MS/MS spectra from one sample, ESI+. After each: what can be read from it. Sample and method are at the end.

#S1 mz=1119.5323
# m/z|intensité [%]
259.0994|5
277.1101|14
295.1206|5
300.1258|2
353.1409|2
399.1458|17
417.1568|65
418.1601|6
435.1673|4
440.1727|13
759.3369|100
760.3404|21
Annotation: Unknown. RT = 5.3 min

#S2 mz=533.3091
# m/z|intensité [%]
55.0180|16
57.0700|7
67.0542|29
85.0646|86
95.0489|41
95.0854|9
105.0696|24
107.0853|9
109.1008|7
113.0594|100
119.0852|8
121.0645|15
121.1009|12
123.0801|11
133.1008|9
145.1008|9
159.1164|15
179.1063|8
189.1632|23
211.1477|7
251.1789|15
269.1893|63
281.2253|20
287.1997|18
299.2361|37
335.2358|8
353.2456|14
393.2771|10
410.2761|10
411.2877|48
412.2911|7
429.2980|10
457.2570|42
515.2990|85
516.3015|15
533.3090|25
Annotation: Ion formula C30H45O8+; adduct and structure open. RT = 5.3 min.
Annotated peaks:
533.3090: C30H45O8+ (precursor)
515.2990: C30H43O7+ (loss of H2O)
457.2570: C27H37O6+ (loss of C3H8O2)
429.2980: C27H41O4+
411.2877: C27H39O3+
393.2771: C27H37O2+
353.2456: C24H33O2+
335.2358: C24H31O+
299.2361: C21H31O+
287.1997: C19H27O2+
281.2253: C21H29+
269.1893: C19H25O+
251.1789: C19H23+
211.1477: C16H19+
189.1632: C14H21+
179.1063: C11H15O2+
159.1164: C12H15+
145.1008: C11H13+
133.1008: C10H13+
123.0801: C8H11O+
121.0645: C8H9O+
119.0852: C9H11+
113.0594: C6H9O2+
109.1008: C8H13+
107.0853: C8H11+
105.0696: C8H9+
95.0854: C7H11+
95.0489: C6H7O+
85.0646: C5H9O+
67.0542: C5H7+
57.0700: C4H9+
55.0180: C3H3O+

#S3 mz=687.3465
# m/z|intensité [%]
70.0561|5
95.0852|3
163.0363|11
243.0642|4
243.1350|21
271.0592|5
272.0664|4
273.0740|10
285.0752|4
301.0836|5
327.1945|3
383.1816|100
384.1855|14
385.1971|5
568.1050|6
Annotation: Unassigned. RT = 5.4 min

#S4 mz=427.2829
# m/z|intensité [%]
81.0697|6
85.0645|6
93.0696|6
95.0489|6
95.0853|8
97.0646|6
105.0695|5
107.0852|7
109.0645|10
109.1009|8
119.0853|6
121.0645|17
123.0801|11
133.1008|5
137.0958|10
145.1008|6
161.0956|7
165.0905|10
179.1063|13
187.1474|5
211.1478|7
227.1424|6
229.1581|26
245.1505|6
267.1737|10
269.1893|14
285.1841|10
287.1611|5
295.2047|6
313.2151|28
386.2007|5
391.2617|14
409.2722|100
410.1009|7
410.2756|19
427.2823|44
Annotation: Ion formula C27H39O4+; adduct and structure open. RT = 5.4 min.
Annotated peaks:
427.2823: C27H39O4+ (precursor)
409.2722: C27H37O3+ (loss of H2O)
391.2617: C27H35O2+ (loss of 2 H2O)
313.2151: C21H29O2+
295.2047: C21H27O+
285.1841: C19H25O2+
269.1893: C19H25O+
267.1737: C19H23O+
229.1581: C16H21O+
227.1424: C16H19O+
211.1478: C16H19+
187.1474: C14H19+
179.1063: C11H15O2+
165.0905: C10H13O2+
161.0956: C11H13O+
145.1008: C11H13+
137.0958: C9H13O+
133.1008: C10H13+
123.0801: C8H11O+
121.0645: C8H9O+
119.0853: C9H11+
109.1009: C8H13+
109.0645: C7H9O+
107.0852: C8H11+
105.0695: C8H9+
97.0646: C6H9O+
95.0853: C7H11+
95.0489: C6H7O+
93.0696: C7H9+
85.0645: C5H9O+
81.0697: C6H9+

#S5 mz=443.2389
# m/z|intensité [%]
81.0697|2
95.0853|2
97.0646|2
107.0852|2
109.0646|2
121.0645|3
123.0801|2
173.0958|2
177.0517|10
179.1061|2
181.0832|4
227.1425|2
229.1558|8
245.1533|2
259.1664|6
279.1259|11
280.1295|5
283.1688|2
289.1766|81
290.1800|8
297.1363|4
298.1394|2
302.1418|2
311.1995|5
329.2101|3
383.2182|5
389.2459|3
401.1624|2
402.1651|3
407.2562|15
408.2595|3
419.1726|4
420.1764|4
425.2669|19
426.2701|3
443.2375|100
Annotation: C24H36NaO6+; most likely C24H36O6 as [M+Na]+. No structure assigned. Likely class: Prenol lipids. RT = 5.4 min.
Annotated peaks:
443.2375: C24H36NaO6+ (precursor)
383.2182: C22H32NaO4+ (loss of C2H4O2)
311.1995: C21H27O2+
289.1766: C16H26NaO3+
259.1664: C15H24NaO2+
229.1558: C14H22NaO+
181.0832: C8H14NaO3+
177.0517: C8H10NaO3+
121.0645: C8H9O+

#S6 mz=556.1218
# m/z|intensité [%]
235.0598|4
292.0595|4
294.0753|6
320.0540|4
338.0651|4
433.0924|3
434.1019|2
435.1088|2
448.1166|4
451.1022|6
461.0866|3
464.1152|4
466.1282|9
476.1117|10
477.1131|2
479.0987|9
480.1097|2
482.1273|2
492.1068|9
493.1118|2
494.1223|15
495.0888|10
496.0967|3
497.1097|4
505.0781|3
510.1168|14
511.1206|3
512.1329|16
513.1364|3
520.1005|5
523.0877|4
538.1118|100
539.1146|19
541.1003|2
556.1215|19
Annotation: Ion formula C30H22NO10+; adduct and structure open. RT = 5.4 min.
Annotated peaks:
556.1215: C30H22NO10+ (precursor)
538.1118: C30H20NO9+ (loss of H2O)
520.1005: C30H18NO8+ (loss of 2 H2O)
512.1329: C29H22NO8+ (loss of CO2)
510.1168: C29H20NO8+ (loss of CH2O2)
494.1223: C29H20NO7+ (loss of CH2O3)
492.1068: C29H18NO7+ (loss of CH2O2 + H2O)
476.1117: C29H18NO6+ (loss of CH4O4)
466.1282: C28H20NO6+ (loss of C2H2O4)
451.1022: C24H19O9+
448.1166: C28H18NO5+
320.0540: C18H10NO5+
294.0753: C17H12NO4+
235.0598: C12H11O5+

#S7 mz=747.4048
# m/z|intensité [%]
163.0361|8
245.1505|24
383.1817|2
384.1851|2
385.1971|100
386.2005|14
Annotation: Ion formula C42H60NaO10+; adduct and structure open. Likely class: Naphthopyrans. RT = 5.4 min.
Annotated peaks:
385.1971: C21H30NaO5+
245.1505: C14H22NaO2+
163.0361: C7H8NaO3+

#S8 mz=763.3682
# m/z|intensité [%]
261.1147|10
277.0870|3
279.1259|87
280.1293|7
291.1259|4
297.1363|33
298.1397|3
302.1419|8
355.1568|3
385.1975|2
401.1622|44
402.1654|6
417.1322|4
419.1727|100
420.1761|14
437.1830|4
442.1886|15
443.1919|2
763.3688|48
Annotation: Unknown. RT = 5.4 min

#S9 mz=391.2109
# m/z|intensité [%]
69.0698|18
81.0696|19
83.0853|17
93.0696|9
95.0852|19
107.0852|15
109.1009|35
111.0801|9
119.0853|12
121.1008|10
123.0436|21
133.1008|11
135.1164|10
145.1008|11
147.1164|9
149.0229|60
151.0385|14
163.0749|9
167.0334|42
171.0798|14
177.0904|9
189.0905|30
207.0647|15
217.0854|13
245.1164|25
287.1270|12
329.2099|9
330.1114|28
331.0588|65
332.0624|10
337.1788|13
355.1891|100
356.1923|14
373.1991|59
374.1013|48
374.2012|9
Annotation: C22H31O6+; most likely C22H30O6 as [M+H]+. No structure assigned. RT = 5.4 min.
Annotated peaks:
373.1991: C22H29O5+ (loss of H2O)
355.1891: C22H27O4+ (loss of 2 H2O)
337.1788: C22H25O3+ (loss of 3 H2O)
329.2099: C21H29O3+ (loss of CH2O3)
287.1270: C17H19O4+
245.1164: C15H17O3+
217.0854: C13H13O3+
207.0647: C11H11O4+
189.0905: C12H13O2+
177.0904: C11H13O2+
171.0798: C12H11O+
167.0334: C8H7O4+
163.0749: C10H11O2+
151.0385: C8H7O3+
149.0229: C8H5O3+
147.1164: C11H15+
145.1008: C11H13+
135.1164: C10H15+
133.1008: C10H13+
123.0436: C7H7O2+
119.0853: C9H11+
111.0801: C7H11O+
109.1009: C8H13+
107.0852: C8H11+
95.0852: C7H11+
93.0696: C7H9+
83.0853: C6H11+
81.0696: C6H9+
69.0698: C5H9+
Candidates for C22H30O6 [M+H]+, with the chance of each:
12% CC(=CCc1cc(C(=O)O)cc(O)c1O)CCC=C(C)CCCC(C)C(=O)O (in silico)
88% not listed

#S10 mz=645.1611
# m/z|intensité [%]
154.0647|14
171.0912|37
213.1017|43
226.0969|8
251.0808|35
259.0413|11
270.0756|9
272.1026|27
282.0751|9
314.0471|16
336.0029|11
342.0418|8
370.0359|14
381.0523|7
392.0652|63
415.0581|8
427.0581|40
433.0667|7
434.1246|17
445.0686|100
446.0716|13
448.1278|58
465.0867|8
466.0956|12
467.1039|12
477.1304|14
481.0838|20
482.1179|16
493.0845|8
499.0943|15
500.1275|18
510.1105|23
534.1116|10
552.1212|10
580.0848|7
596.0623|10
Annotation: No confident match or formula. RT = 5.4 min

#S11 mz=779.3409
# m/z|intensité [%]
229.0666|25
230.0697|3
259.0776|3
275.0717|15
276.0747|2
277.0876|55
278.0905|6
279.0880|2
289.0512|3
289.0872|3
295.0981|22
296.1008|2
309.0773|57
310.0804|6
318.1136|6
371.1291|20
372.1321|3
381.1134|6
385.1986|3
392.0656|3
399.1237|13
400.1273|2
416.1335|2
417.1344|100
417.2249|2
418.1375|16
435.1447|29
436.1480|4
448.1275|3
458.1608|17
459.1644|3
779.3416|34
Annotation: Unknown. RT = 5.4 min

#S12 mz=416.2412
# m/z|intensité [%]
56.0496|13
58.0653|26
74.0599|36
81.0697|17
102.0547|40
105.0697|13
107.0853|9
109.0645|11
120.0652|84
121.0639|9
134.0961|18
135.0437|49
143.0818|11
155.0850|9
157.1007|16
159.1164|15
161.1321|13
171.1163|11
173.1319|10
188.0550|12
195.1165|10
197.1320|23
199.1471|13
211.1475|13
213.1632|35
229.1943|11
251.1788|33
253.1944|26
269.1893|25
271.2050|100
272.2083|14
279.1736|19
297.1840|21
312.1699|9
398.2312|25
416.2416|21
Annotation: Ion formula C24H34NO5+; adduct and structure open. RT = 5.4 min.
Annotated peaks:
416.2416: C24H34NO5+ (precursor)
398.2312: C24H32NO4+ (loss of H2O)
297.1840: C20H25O2+
279.1736: C20H23O+
271.2050: C19H27O+
269.1893: C19H25O+
253.1944: C19H25+
251.1788: C19H23+
229.1943: C17H25+
213.1632: C16H21+
211.1475: C16H19+
199.1471: C15H19+
197.1320: C15H17+
195.1165: C15H15+
188.0550: C7H10NO5+
173.1319: C13H17+
171.1163: C13H15+
161.1321: C12H17+
159.1164: C12H15+
157.1007: C12H13+
155.0850: C12H11+
135.0437: C8H7O2+
134.0961: C9H12N+
121.0639: C8H9O+
120.0652: C4H10NO3+
109.0645: C7H9O+
107.0853: C8H11+
105.0697: C8H9+
102.0547: C4H8NO2+
81.0697: C6H9+
74.0599: C3H8NO+
58.0653: C3H8N+
56.0496: C3H6N+

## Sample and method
Organism: Alternaria
MS platform: Q Exactive
Extract: ethyl acetate
Material: fungal culture extract
Method: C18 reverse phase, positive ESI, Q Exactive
Time: 3 weeks
Title: Chemical and Genetic Fungal Diversity
